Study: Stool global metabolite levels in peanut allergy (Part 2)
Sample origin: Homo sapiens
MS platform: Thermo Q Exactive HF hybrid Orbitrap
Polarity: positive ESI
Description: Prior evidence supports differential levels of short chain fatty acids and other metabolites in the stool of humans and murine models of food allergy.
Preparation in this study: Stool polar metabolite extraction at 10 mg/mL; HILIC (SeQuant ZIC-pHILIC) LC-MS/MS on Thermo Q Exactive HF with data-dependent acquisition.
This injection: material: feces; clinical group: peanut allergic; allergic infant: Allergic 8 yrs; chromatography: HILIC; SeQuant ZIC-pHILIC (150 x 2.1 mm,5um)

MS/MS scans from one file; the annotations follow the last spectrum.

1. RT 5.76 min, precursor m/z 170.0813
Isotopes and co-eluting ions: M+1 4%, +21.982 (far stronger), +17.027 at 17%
1) 56.0502 1 C3H6N+
2) 58.9306 1
3) 68.0502 2 C4H6N+
4) 69.0341 3 C4H5O+
5) 70.0659 1 C4H8N+
6) 71.9061 1
7) 74.9987 1
8) 79.0550 1 C6H7+ (loss of C2H5NO3)
9) 80.0501 2 C5H6N+ (loss of C3H6O3)
10) 81.0455 1
11) 82.0654 1 C5H8N+ (loss of C3H4O3)
12) 84.0451 7 C4H6NO+ (loss of C4H6O2)
13) 96.0449 4 C5H6NO+ (loss of C3H6O2)
14) 96.0811 7 C6H10N+ (loss of C2H2O3)
15) 106.0655 2 C7H8N+ (loss of CH2O2 + H2O)
16) 108.0448 2 C6H6NO+ (loss of C2H6O2)
17) 109.0527 4 C6H7NO+•
18) 110.0607 6 C6H8NO+ (loss of C2H4O2)
19) 124.0758 17 C7H10NO+ (loss of CH2O2)
20) 126.0550 1 C6H8NO2+ (loss of C2H4O)
21) 128.0706 4 C6H10NO2+ (loss of C2H2O)
22) 134.0602 5 C8H8NO+ (loss of 2 H2O)
23) 139.0625 1
24) 142.0859 6 C7H12NO2+ (loss of CO)
25) 152.0708 23 C8H10NO2+ (loss of H2O)
26) 153.0381 5
27) 159.0526 1
28) 170.0810 100 C8H12NO3+ (precursor)
2. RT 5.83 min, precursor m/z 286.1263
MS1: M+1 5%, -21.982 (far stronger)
1) 70.0660 11 C4H8N+
2) 72.0814 1 C4H10N+
3) 77.9366 1
4) 85.9816 1
5) 86.0593 1 C4H8NO+
6) 86.0969 1 C5H12N+
7) 113.0211 4 C3H6NaO3+
8) 116.0709 13 C5H10NO2+
9) 127.0869 1
10) 131.9204 2
11) 143.1183 5
12) 153.8668 1
13) 154.0836 7 C6H13NNaO2+
14) 155.0812 2
15) 169.0974 1
16) 171.0501 5
17) 172.0590 1 C5H11NNaO4+
18) 187.1076 1
19) 188.1045 1
20) 196.0946 20 C8H15NNaO3+ (loss of C3H6O3)
21) 198.2414 1
22) 206.1160 1 C10H17NNaO2+ (loss of CH4O4)
23) 215.1393 3
24) 218.0781 1
25) 226.1043 2
26) 250.1040 3
27) 268.1153 4 C11H19NNaO5+ (loss of H2O)
28) 286.1259 100 C11H21NNaO6+ (precursor)
3. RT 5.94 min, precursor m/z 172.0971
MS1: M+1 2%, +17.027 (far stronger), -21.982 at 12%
1) 55.0550 3 C4H7+
2) 82.0656 9 C5H8N+ (loss of C3H6O3)
3) 84.0814 16 C5H10N+ (loss of C3H4O3)
4) 86.0612 3
5) 98.0607 3 C5H8NO+ (loss of C3H6O2)
6) 98.0967 3 C6H12N+ (loss of C2H2O3)
7) 126.0555 3 C6H8NO2+ (loss of C2H6O)
8) 126.0916 59 C7H12NO+ (loss of CH2O2)
9) 154.0858 3 C8H12NO2+ (loss of H2O)
10) 172.0969 100 C8H14NO3+ (precursor)
4. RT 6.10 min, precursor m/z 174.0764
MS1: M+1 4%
1) 60.0452 14 C2H6NO+
2) 69.0343 5 C4H5O+
3) 72.0453 4 C3H6NO+
4) 84.0450 5
5) 86.0607 5 C4H8NO+ (loss of C3H4O3)
6) 87.0448 4 C4H7O2+ (loss of C3H5NO2)
7) 96.0450 5 C5H6NO+ (loss of C2H6O3)
8) 97.0289 10 C5H5O2+ (loss of C2H7NO2)
9) 114.0553 100 C5H8NO2+ (loss of C2H4O2)
10) 128.0707 16 C6H10NO2+ (loss of CH2O2)
11) 138.0548 4 C7H8NO2+ (loss of 2 H2O)
12) 156.0653 30 C7H10NO3+ (loss of H2O)
13) 174.0762 28 C7H12NO4+ (precursor)
5. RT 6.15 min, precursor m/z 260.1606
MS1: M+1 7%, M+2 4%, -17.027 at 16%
1) 56.0504 9 C3H6N+
2) 72.0816 17 C4H10N+
3) 83.0610 27 C4H7N2+
4) 84.0451 67 C4H6NO+
5) 86.0970 63 C5H12N+
6) 130.0502 16 C5H8NO3+
7) 132.1024 19 C6H14NO2+
8) 143.1182 11 C7H15N2O+
9) 147.0765 62 C5H11N2O3+
10) 171.1127 8 C8H15N2O2+ (loss of C3H7NO2)
11) 196.1445 8 C10H18N3O+ (loss of CH2O2 + H2O)
12) 197.1288 46 C10H17N2O2+ (loss of CH5NO2)
13) 219.1346 11 C9H19N2O4+ (loss of C2H3N)
14) 242.1500 100 C11H20N3O3+ (loss of H2O)
15) 243.1345 64 C11H19N2O4+ (loss of NH3)
16) 260.1609 39 C11H22N3O4+ (precursor)
6. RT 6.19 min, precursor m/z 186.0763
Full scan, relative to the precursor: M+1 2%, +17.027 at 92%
1) 53.0394 9 C4H5+
2) 55.0551 8 C4H7+
3) 56.0504 42 C3H6N+
4) 60.0454 8 C2H6NO+
5) 70.0660 15 C4H8N+
6) 80.0502 5 C5H6N+
7) 81.0342 19 C5H5O+
8) 96.0812 8 C6H10N+ (loss of C2H2O4)
9) 98.0607 36 C5H8NO+ (loss of C3H4O3)
10) 112.0761 17 C6H10NO+ (loss of C2H2O3)
11) 116.0710 24 C5H10NO2+ (loss of C3H2O2)
12) 126.0553 22 C6H8NO2+ (loss of C2H4O2)
13) 127.0391 8 C6H7O3+ (loss of C2H5NO)
14) 128.0710 8 C6H10NO2+ (loss of C2H2O2)
15) 140.0707 9 C7H10NO2+ (loss of CH2O2)
16) 144.0657 100 C6H10NO3+ (loss of C2H2O)
17) 158.0814 7 C7H12NO3+ (loss of CO)
18) 186.0762 71 C8H12NO4+ (precursor)
7. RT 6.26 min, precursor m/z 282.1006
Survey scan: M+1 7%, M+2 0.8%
1) 56.0504 5 C3H6N+
2) 61.0115 21 C2H5S+
3) 75.0271 5 C3H7S+
4) 81.0342 9 C5H5O+
5) 87.0270 4 C4H7S+
6) 87.0323 8
7) 104.0533 8 C4H10NS+
8) 133.0320 16 C5H9O2S+
9) 150.0586 8 C5H12NO2S+
10) 154.0504 5 C7H8NO3+
11) 169.0585 8
12) 182.0636 7 C9H12NOS+
13) 190.0713 10 C7H12NO5+ (loss of C3H8OS)
14) 200.0738 14 C9H14NO2S+ (loss of CH6O4)
15) 218.0851 12 C9H16NO3S+ (loss of CH2O2 + H2O)
16) 228.0673 5
17) 246.0796 100 C10H16NO4S+ (loss of 2 H2O)
18) 264.0901 87 C10H18NO5S+ (loss of H2O)
19) 282.1006 16 C10H20NO6S+ (precursor)
8. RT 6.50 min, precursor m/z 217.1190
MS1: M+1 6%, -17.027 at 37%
1) 56.0505 11 C3H6N+
2) 70.0659 40 C4H8N+
3) 74.0608 34 C3H8NO+
4) 116.0709 100 C5H10NO2+
5) 130.0503 8 C5H8NO3+ (loss of C4H9NO)
6) 154.0867 10 C8H12NO2+ (loss of CH5NO2)
7) 199.1085 13 C9H15N2O3+ (loss of H2O)
8) 217.1192 63 C9H17N2O4+ (precursor)
9. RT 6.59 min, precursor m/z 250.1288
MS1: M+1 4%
1) 72.0816 11 C4H10N+
2) 84.0815 6 C5H10N+
3) 85.0292 4 C4H5O2+
4) 87.0324 8
5) 88.0763 24 C4H10NO+
6) 168.1021 6 C9H14NO2+ (loss of CH6O4)
7) 186.1125 43 C9H16NO3+ (loss of CH2O2 + H2O)
8) 204.1231 26 C9H18NO4+ (loss of CH2O2)
9) 214.1073 31 C10H16NO4+ (loss of 2 H2O)
10) 232.1181 100 C10H18NO5+ (loss of H2O)
11) 250.1293 31 C10H20NO6+ (precursor)
10. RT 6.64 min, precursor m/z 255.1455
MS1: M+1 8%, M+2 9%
1) 56.0504 4
2) 83.0612 22 C4H7N2+
3) 93.0453 19 C5H5N2+
4) 110.0717 100 C5H8N3+
5) 138.0665 8 C6H8N3O+
6) 156.0769 11 C6H10N3O2+ (loss of C5H9NO)
7) 209.1396 17 C10H17N4O+ (loss of CH2O2)
8) 237.1344 12 C11H17N4O2+ (loss of H2O)
9) 255.1455 77 C11H19N4O3+ (precursor)
11. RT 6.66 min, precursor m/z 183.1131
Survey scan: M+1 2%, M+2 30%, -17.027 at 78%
1) 70.0660 6 C4H8N+
2) 82.0657 9 C5H8N+
3) 94.0658 6 C6H8N+ (loss of C3H7NO2)
4) 96.0813 22 C6H10N+ (loss of C3H5NO2)
5) 98.0971 9 C6H12N+ (loss of C3H3NO2)
6) 110.0969 6 C7H12N+ (loss of C2H3NO2)
7) 122.0967 12 C8H12N+ (loss of CH3NO2)
8) 137.0710 8 C7H9N2O+ (loss of C2H6O)
9) 137.1073 23 C8H13N2+ (loss of CH2O2)
10) 139.1231 100 C8H15N2+ (loss of CO2)
11) 165.0663 6
12) 183.1130 62 C9H15N2O2+ (precursor)
12. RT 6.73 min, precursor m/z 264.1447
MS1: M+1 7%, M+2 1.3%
1) 61.0118 5
2) 81.0344 4 C5H5O+
3) 86.0972 8 C5H12N+
4) 87.0321 14
5) 131.0582 7
6) 133.0323 5
7) 182.1179 4 C10H16NO2+ (loss of CH6O4)
8) 190.0713 6 C7H12NO5+ (loss of C4H10O)
9) 200.0741 4
10) 200.1281 38 C10H18NO3+ (loss of CH2O2 + H2O)
11) 218.0855 5
12) 218.1389 20 C10H20NO4+ (loss of CH2O2)
13) 228.1233 25 C11H18NO4+ (loss of 2 H2O)
14) 246.0808 20
15) 246.1338 100 C11H20NO5+ (loss of H2O)
16) 264.1440 13 C11H22NO6+ (precursor)
13. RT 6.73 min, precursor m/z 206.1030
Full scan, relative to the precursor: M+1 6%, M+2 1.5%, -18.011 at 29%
1) 60.0455 8 C2H6NO+
2) 69.0345 7 C4H5O+
3) 83.0501 5 C5H7O+
4) 111.0446 5 C6H7O2+ (loss of C2H9NO3)
5) 146.0815 7 C6H12NO3+ (loss of C2H4O2)
6) 164.0918 13 C6H14NO4+ (loss of C2H2O)
7) 188.0919 100 C8H14NO4+ (loss of H2O)
8) 206.1030 31 C8H16NO5+ (precursor)
14. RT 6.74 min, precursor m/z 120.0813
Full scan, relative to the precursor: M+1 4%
1) 91.0550 5 C7H7+ benzyl/tropylium
2) 93.0703 7 C7H9+ (loss of HCN)
3) 95.0497 3
4) 103.0547 35 C8H7+ (loss of NH3)
5) 105.0452 2
6) 120.0812 100 C8H10N+ (precursor)
15. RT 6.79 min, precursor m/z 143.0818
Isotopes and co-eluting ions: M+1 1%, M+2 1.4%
1) 81.0455 90 C4H5N2+ (loss of C2H6O2)
2) 86.0969 15
3) 95.0609 69 C5H7N2+ (loss of CH4O2)
4) 96.0688 8
5) 125.0711 73 C6H9N2O+ (loss of H2O)
6) 143.0818 100 C6H11N2O2+ (precursor)
16. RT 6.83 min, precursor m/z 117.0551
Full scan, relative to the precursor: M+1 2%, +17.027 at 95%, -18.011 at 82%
1) 53.0395 8 C4H5+ (loss of CH2O2 + H2O)
2) 57.0344 10 C3H5O+ (loss of C2H4O2)
3) 58.9344 9
4) 69.0342 61 C4H5O+ (loss of CH4O2)
5) 71.0500 57 C4H7O+ (loss of CH2O2)
6) 71.0691 10
7) 73.0292 100 C3H5O2+ (loss of C2H4O)
8) 77.9412 9
9) 78.8738 24
10) 78.9171 13
11) 78.9314 7
12) 81.0342 15 C5H5O+ (loss of 2 H2O)
13) 86.0719 9
14) 99.0446 59 C5H7O2+ (loss of H2O)
15) 117.0553 12 C5H9O3+ (precursor)
17. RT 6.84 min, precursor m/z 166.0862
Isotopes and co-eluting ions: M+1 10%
1) 103.0547 19 C8H7+ (loss of CH5NO2)
2) 120.0812 100 C8H10N+ (loss of CH2O2)
3) 166.0867 7 C9H12NO2+ (precursor)
18. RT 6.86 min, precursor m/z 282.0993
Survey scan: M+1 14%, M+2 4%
1) 56.0505 6 C3H6N+
2) 61.0115 20 C2H5S+
3) 81.0341 9 C5H5O+
4) 87.0322 6
5) 104.0534 9 C4H10NS+
6) 133.0318 14 C5H9O2S+
7) 150.0580 13 C5H12NO2S+
8) 182.0637 9 C9H12NOS+
9) 190.0710 9 C7H12NO5+ (loss of C3H8OS)
10) 200.0746 13 C9H14NO2S+ (loss of CH6O4)
11) 218.0847 15 C9H16NO3S+ (loss of CH2O2 + H2O)
12) 246.0796 88 C10H16NO4S+ (loss of 2 H2O)
13) 264.0903 100 C10H18NO5S+ (loss of H2O)
14) 268.1290 6
15) 282.0995 23 C10H20NO6S+ (precursor)
19. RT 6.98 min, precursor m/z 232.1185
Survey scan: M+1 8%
1) 55.0552 6 C4H7+
2) 58.0296 4 C2H4NO+
3) 72.0816 20 C4H10N+
4) 84.0814 8 C5H10N+
5) 87.0322 18
6) 118.0867 5 C5H12NO2+
7) 131.0579 11
8) 168.1020 17 C9H14NO2+ (loss of CH2O2 + H2O)
9) 186.1127 100 C9H16NO3+ (loss of CH2O2)
10) 204.1231 27 C9H18NO4+ (loss of CO)
11) 214.1075 55 C10H16NO4+ (loss of H2O)
12) 232.1183 87 C10H18NO5+ (precursor)
20. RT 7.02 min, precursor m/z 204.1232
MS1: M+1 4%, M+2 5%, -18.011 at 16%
1) 57.0709 4 C4H9+
2) 67.0551 9 C5H7+
3) 72.0815 6 C4H10N+
4) 74.0609 14 C3H8NO+
5) 84.0814 9 C5H10N+
6) 85.0655 12 C5H9O+
7) 126.0547 3 C6H8NO2+ (loss of C3H10O2)
8) 138.0551 9 C7H8NO2+ (loss of C2H10O2)
9) 140.1070 25 C8H14NO+ (loss of CH2O2 + H2O)
10) 144.0656 2 C6H10NO3+ (loss of C3H8O)
11) 158.1180 7 C8H16NO2+ (loss of CH2O2)
12) 158.1539 5
13) 168.0664 4
14) 186.1127 61 C9H16NO3+ (loss of H2O)
15) 204.1234 100 C9H18NO4+ (precursor)
21. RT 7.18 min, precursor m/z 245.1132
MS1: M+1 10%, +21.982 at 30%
1) 61.0293 2 C2H5O2+
2) 68.0504 2 C4H6N+
3) 84.0816 2 C5H10N+
4) 92.0500 3 C6H6N+
5) 94.0658 2 C6H8N+
6) 107.0611 2 C6H7N2+
7) 119.0608 2 C7H7N2+
8) 120.0685 11 C7H8N2+•
9) 121.0763 8 C7H9N2+
10) 123.0557 2 C6H7N2O+
11) 133.0760 4 C8H9N2+
12) 137.0711 3 C7H9N2O+
13) 145.0764 2 C9H9N2+
14) 149.0712 7 C8H9N2O+ (loss of C2H8O4)
15) 155.0818 2 C7H11N2O2+ (loss of C3H6O3)
16) 163.0869 3 C9H11N2O+ (loss of CH6O4)
17) 165.0663 3 C8H9N2O2+ (loss of C2H8O3)
18) 167.0815 34 C8H11N2O2+ (loss of C2H6O3)
19) 173.0710 2 C10H9N2O+ (loss of H8O4)
20) 179.0816 4 C9H11N2O2+ (loss of CH6O3)
21) 181.0974 2 C9H13N2O2+ (loss of CH2O2 + H2O)
22) 191.0816 10 C10H11N2O2+ (loss of 3 H2O)
23) 197.0915 3 C9H13N2O3+ (loss of CH4O2)
24) 209.0922 22 C10H13N2O3+ (loss of 2 H2O)
25) 227.1029 26 C10H15N2O4+ (loss of H2O)
26) 245.1133 100 C10H17N2O5+ (precursor)
22. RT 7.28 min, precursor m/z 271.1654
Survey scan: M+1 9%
1) 57.0708 1 C4H9+
2) 67.0550 3 C5H7+
3) 68.0500 1 C4H6N+
4) 79.0548 2 C6H7+
5) 80.0502 2 C5H6N+
6) 81.0706 2 C6H9+
7) 85.0655 3 C5H9O+
8) 95.0498 1 C6H7O+
9) 96.0814 8 C6H10N+
10) 124.0760 5 C7H10NO+
11) 141.1024 7 C7H13N2O+
12) 162.1279 1 C11H16N+
13) 179.1185 2 C10H15N2O+ (loss of C3H8O3)
14) 180.1383 3 C11H18NO+ (loss of C2H5NO3)
15) 207.1492 8 C12H19N2O+ (loss of CH2O2 + H2O)
16) 271.1653 100 C13H23N2O4+ (precursor)

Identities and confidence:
1 (170.0813): Ion formula C8H12NO3+; adduct and structure open.
2 (286.1263): Ion formula C11H21NNaO6+; adduct and structure open.
3 (172.0971): Likely formula C8H13NO3 ([M+H]+, ion C8H14NO3+).
4 (174.0764): Level 3: related to the [M+H]+ ion of Alaremycin 2, CC(=O)NC(C)C(=O)CCC(=O)O, with -CH2 (-14.0157 Da). That gives C7H11NO4 ([M+H]+). The scaffold is a hypothesis.
5 (260.1606): Likely formula C11H21N3O4 ([M+H]+, ion C11H22N3O4+). Class: Carboxylic acids and derivatives.
Structure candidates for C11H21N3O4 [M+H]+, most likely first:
  10% Gln-Ile, CCC(C)C(NC(=O)C(N)CCC(N)=O)C(=O)O
  6% Gln-Leu, CC(C)CC(NC(=O)C(N)CCC(N)=O)C(=O)O
  84% none of these
6 (186.0763): Ion formula C8H12NO4+; adduct and structure open.
7 (282.1006): Likely formula C10H19NO6S ([M+H]+, ion C10H20NO6S+).
Structure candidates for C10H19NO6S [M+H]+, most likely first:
  6% CSCCC(NC(=O)C(O)CC(O)CO)C(=O)O (in silico)
  5% CSCCC(NCC(=O)C(O)C(O)CO)C(=O)O
  89% none of these
8 (217.1190): [M+H]+ of C9H16N2O4. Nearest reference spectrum H-thr-pro-oh, CC(O)C(N)C(=O)N1CCCC1C(=O)O; the fit is partial, so an isomer is as likely.
9 (250.1288): Likely formula C10H19NO6 ([M+H]+, ion C10H20NO6+).
Structure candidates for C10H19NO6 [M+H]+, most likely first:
  14% CC(C)C(NCC1(O)OCC(O)C1O)C(=O)O (in silico)
  13% CC(C)C(NCC(=O)C(O)C(O)CO)C(=O)O
  4% O=C(O)CCCCNCC1(O)OCC(O)C1O
  69% none of these
10 (255.1455): Level 3: C11H18N4O3 | [M+H]+ | histidyl-dl-valine or isomer | CC(C)C(NC(=O)C(N)Cc1c[nH]cn1)C(=O)O
11 (183.1131): Likely formula C9H14N2O2 ([M+H]+, ion C9H15N2O2+).
Structure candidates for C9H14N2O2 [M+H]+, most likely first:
  25% AR-R17779, O=C1NCC2(CN3CCC2CC3)O1
  75% none of these
12 (264.1447): Likely formula C11H21NO6 ([M+H]+, ion C11H22NO6+).
Structure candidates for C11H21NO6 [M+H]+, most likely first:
  19% CC(C)CC(NCC(=O)C(O)C(O)CO)C(=O)O
  11% CC(C)CC(NCC1(O)OCC(O)C1O)C(=O)O (in silico)
  4% CCC(C)C(NCC(=O)C(O)C(O)CO)C(=O)O
  66% none of these
13 (206.1030): Ion formula probably C8H16NO5+.
Structure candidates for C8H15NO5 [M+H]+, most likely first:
  12% 1-Deoxy-N-acetylglucosamine, CC(=O)NC1COC(CO)C(O)C1O
  88% none of these
14 (120.0813): C8H11NO, seen as [M+H-H2O]+. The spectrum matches Phenylethanolamine, NCC(O)c1ccccc1 (MSI level 2).
15 (143.0818): Likely formula C6H10N2O2 ([M+H]+, ion C6H11N2O2+).
16 (117.0551): Ion formula C5H9O3+; adduct and structure open.
17 (166.0862): Phenylalanine, C9H11NO2, [M+H]+, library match (level 2). SMILES NC(Cc1ccccc1)C(=O)O
18 (282.0993): Likely formula C10H19NO6S ([M+H]+, ion C10H20NO6S+). Class: Carboxylic acids and derivatives.
Structure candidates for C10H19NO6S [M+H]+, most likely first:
  6% CSCCC(NC(=O)C(O)CC(O)CO)C(=O)O (in silico)
  5% CSCCC(NCC(=O)C(O)C(O)CO)C(=O)O
  89% none of these
19 (232.1185): Ion formula C10H18NO5+; adduct and structure open. Class: Carboxylic acids and derivatives.
Structure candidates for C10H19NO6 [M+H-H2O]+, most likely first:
  34% CC(C)C(NCC(=O)C(O)C(O)CO)C(=O)O
  3% CC(C)C(NCC1(O)OCC(O)C1O)C(=O)O (in silico)
  63% none of these
20 (204.1232): Ion formula C9H18NO4+; adduct and structure open. Co-elutes with 19, which gives this ion as a fragment: possibly formed in the source.
21 (245.1132): Likely formula C10H16N2O5 ([M+H]+, ion C10H17N2O5+).
22 (271.1654): Ion formula probably C13H23N2O4+.
